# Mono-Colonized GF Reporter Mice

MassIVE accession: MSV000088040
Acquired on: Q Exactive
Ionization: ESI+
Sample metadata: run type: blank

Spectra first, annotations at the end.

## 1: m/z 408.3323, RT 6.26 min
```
59.0496; 250 = C3H7O+
77.0599; 174 = C3H9O2+
87.0441; 681 = C4H7O2+
89.0598; 256
99.0805; 281 = C6H11O+
103.0391; 512 = C4H7O3+
103.0755; 133 = C5H11O2+
163.0965; 999 = C7H15O4+
191.0918; 368 = C8H15O5+
209.1023; 715 = C8H17O6+
```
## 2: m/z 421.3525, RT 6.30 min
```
80.9480; 64
89.0598; 999
90.9767; 88
91.0543; 46 = C7H7+
133.0863; 548
151.0967; 53 = C6H15O4+
158.9643; 48
177.1124; 64
195.1232; 323 = C8H19O5+
239.1491; 237 = C10H23O6+
```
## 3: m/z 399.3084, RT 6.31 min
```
55.0547; 20 = C4H7+
57.0704; 37 = C4H9+
71.0859; 24 = C5H11+
80.9480; 17
89.0598; 18
90.9767; 19
95.0856; 30 = C7H11+
109.1014; 21 = C8H13+
199.0738; 18
399.3083; 999 = C21H44NaO5+ (precursor)
```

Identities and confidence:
1 (408.3323): C21H46NO6+; most likely C21H42O6 as [M+NH4]+. No structure assigned.
Chance of each structure for C21H42O6 [M+NH4]+: 2-[2-[2-(2-tridecoxyethoxy)ethoxy]ethoxy]acetic acid, CCCCCCCCCCCCCOCCOCCOCCOCC(=O)O 30%; something else 70%
2 (421.3525): C23H49O6+; most likely C23H48O6 as [M+H]+. No structure assigned.
Chance of each structure for C23H48O6 [M+H]+: 2-[2-[2-[2-(2-tridecoxyethoxy)ethoxy]ethoxy]ethoxy]ethanol, CCCCCCCCCCCCCOCCOCCOCCOCCOCCO 16%; CCCCCCCCCCCC(C)OCCOCCOCCOCCOCCO (in silico) 8%; something else 76%
3 (399.3084): C21H44NaO5+; most likely C21H44O5 as [M+Na]+. No structure assigned. Likely class: Organooxygen compounds. This ion alone may not settle the call.
